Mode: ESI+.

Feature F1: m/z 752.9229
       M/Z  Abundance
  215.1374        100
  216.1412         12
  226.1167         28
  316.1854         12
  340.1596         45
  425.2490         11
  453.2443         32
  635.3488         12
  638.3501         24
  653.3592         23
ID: No confident match or formula. It comes off at 271 s.

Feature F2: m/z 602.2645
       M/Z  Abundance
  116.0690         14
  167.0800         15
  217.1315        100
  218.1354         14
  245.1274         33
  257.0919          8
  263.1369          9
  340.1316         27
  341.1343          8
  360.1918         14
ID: Main product ions: 340.1316 C15H22N3O4S+, 263.1369 C14H19N2O3+, 245.1274 C14H17N2O2+, 217.1315 C13H17N2O+, 167.0800 C8H11N2O2+. Ion C29H40N5O7S+, likely [M+H]+ of C29H39N5O7S; structure open. It comes off at 287 s.
Chance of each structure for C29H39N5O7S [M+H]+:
0.22 CSCCC(NC(=O)C1CCC(=O)N1)C(=O)N1CCCC1C(=O)NC(Cc1ccccc1)C(=O)N1CCCC1C(=O)O (in silico)
0.78 not listed

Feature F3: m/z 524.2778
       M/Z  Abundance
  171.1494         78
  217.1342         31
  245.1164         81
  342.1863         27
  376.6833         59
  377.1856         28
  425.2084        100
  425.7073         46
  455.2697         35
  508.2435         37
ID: Unassigned. It comes off at 278 s.

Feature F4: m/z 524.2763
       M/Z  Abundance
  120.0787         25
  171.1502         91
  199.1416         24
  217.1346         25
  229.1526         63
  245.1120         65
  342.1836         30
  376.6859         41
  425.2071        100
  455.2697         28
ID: Not annotated. It comes off at 280 s.

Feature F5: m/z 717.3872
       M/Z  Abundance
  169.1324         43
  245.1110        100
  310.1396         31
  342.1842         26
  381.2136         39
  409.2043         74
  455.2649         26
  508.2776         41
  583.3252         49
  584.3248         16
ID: No confident match or formula. It comes off at 333 s.

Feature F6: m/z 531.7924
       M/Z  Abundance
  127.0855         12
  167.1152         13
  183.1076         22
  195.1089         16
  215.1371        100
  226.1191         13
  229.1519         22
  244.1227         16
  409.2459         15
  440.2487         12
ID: Unknown. It comes off at 293 s.

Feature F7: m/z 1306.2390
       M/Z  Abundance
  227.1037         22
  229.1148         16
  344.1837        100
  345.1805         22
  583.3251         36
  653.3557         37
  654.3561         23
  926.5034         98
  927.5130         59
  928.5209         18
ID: Unassigned. It comes off at 351 s.

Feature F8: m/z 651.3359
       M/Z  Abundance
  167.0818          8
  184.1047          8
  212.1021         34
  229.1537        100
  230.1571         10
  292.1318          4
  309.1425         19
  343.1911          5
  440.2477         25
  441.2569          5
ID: Ion C30H47N6O10+, likely [M+H]+ of C30H46N6O10; structure open. It comes off at 290 s.

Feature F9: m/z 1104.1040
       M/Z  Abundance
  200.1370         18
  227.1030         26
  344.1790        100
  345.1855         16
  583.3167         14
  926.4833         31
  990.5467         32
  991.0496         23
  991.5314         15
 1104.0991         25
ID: Unknown. It comes off at 347 s.

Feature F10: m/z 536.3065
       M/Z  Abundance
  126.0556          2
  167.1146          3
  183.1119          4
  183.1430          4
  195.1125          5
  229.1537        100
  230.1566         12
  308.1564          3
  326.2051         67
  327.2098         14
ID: Ion C26H42N5O7+, likely [M+H]+ of C26H41N5O7; structure open. It comes off at 289 s.
Chance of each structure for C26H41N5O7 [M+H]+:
0.10 CCC(C)C(NC(=O)C1CCCN1C(=O)C1CCCN1C(=O)C(NC(=O)C1CCC(=O)N1)C(C)C)C(=O)O (in silico)
0.06 CC(C)CC(NC(=O)C1CCCN1C(=O)C1CCCN1C(=O)C(NC(=O)C1CCC(=O)N1)C(C)C)C(=O)O (in silico)
0.84 not listed

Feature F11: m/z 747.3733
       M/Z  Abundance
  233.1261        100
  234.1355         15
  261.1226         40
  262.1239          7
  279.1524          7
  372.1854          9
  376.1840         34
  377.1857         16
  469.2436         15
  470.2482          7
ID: Fragment formulas: 372.1854 C15H26N5O6+, 279.1524 C11H23N2O6+, 261.1226 C14H17N2O3+. Ion C39H51N6O9+, likely [M+H]+ of C39H50N6O9; structure open. Class: Polypeptides. It comes off at 318 s.

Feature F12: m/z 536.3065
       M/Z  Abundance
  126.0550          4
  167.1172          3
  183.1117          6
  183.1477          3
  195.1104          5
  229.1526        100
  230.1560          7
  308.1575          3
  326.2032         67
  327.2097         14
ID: Fragments: 229.1526 C11H21N2O3+, 183.1117 C9H15N2O2+, 126.0550 C6H8NO2+. Ion C26H42N5O7+, likely [M+H]+ of C26H41N5O7; structure open. It comes off at 291 s.
Chance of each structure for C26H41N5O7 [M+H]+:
0.10 CCC(C)C(NC(=O)C1CCCN1C(=O)C1CCCN1C(=O)C(NC(=O)C1CCC(=O)N1)C(C)C)C(=O)O (in silico)
0.06 CC(C)CC(NC(=O)C1CCCN1C(=O)C1CCCN1C(=O)C(NC(=O)C1CCC(=O)N1)C(C)C)C(=O)O (in silico)
0.84 not listed

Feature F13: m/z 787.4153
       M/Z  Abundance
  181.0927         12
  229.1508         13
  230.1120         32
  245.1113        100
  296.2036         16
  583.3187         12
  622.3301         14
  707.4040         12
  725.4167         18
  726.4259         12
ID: Not annotated. It comes off at 307 s.

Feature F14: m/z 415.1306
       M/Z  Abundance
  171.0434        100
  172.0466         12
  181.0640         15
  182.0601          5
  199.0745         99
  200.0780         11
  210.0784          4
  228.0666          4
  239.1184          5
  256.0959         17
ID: [M+H]+ of nafcillin (C21H22N2O5S); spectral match. CC1(C)SC2C(NC(=O)c3c(OCC)ccc4ccccc34)C(=O)N2C1C(=O)O. (Organic acids and derivatives > Carboxylic acids and derivatives). It comes off at 362 s.

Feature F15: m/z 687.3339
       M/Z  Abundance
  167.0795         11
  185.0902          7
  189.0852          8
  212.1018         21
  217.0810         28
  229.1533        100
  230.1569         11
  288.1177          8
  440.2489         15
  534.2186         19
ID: Unassigned. It comes off at 282 s.

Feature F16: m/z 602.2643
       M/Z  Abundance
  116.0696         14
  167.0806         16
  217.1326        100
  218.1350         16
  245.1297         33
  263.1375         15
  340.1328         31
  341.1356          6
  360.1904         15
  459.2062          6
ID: Assigned ions: 263.1375 C14H19N2O3+, 217.1326 C13H17N2O+, 167.0806 C8H11N2O2+, 116.0696 C5H10NO2+. Ion C29H40N5O7S+, likely [M+H]+ of C29H39N5O7S; structure open. It comes off at 289 s.
Chance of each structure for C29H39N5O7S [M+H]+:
0.22 CSCCC(NC(=O)C1CCC(=O)N1)C(=O)N1CCCC1C(=O)NC(Cc1ccccc1)C(=O)N1CCCC1C(=O)O (in silico)
0.78 not listed

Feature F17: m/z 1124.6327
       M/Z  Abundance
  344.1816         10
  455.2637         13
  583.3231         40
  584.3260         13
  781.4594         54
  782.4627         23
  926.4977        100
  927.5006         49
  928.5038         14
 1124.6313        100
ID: Not annotated. It comes off at 299 s.

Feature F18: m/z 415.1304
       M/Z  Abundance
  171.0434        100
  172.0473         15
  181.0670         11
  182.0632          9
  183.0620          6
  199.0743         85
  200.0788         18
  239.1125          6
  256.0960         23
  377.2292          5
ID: Main product ions: 256.0960 C15H14NO3+, 182.0632 C9H12NOS+, 181.0670 C10H13OS+. C21H22N2O5S, [M+H]+: nafcillin or an isomer (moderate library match). CCOc1ccc2ccccc2c1C(=O)NC1C(=O)N2C1SC(C)(C)C2C(=O)O. Compound class: Organic acids and derivatives > Carboxylic acids and derivatives. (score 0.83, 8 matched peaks). It comes off at 365 s.

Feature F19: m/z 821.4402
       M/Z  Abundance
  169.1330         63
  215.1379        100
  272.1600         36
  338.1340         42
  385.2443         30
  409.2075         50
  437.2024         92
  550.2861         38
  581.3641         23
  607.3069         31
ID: Ion C38H61N8O12+, likely [M+H]+ of C38H60N8O12; structure open. Class: Polypeptides. It comes off at 266 s.
Chance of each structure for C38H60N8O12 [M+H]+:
0.20 CC(C)CC(NC(=O)C(NC(=O)C1CCCN1C(=O)C(CCC(=O)O)NC(=O)C1CCC(=O)N1)C(C)C)C(=O)NCC(=O)N1CCCC1C(=O)NC(C(=O)O)C(C)C (in silico)
0.80 not listed

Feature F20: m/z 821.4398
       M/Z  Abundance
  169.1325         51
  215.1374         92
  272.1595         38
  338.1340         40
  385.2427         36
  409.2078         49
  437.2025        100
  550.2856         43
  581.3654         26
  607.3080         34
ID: Ion C38H61N8O12+, likely [M+H]+ of C38H60N8O12; structure open. Class: Polypeptides. It comes off at 265 s.
Chance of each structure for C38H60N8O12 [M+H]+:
0.20 CC(C)CC(NC(=O)C(NC(=O)C1CCCN1C(=O)C(CCC(=O)O)NC(=O)C1CCC(=O)N1)C(C)C)C(=O)NCC(=O)N1CCCC1C(=O)NC(C(=O)O)C(C)C (in silico)
0.80 not listed

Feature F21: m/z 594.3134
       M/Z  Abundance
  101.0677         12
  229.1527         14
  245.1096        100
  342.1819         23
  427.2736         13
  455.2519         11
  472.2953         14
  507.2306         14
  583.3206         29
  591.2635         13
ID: Unknown. It comes off at 319 s.

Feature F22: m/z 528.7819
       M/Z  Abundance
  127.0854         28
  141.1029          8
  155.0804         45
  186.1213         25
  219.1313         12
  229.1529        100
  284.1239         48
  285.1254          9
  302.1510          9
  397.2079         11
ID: Unknown. It comes off at 272 s.

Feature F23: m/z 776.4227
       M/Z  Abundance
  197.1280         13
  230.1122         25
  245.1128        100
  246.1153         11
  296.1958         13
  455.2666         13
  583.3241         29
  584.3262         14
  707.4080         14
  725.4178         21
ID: Unknown. It comes off at 307 s.

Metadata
Source: Staphylococcus aureus
Acquired on: impact
Study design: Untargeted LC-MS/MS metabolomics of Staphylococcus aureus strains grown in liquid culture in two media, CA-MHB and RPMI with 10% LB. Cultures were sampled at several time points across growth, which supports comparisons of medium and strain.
Sample metadata: strain: D592; method: positive polarity, MS2; time: 0.75 h; medium: RPMI + 10% LB
Project: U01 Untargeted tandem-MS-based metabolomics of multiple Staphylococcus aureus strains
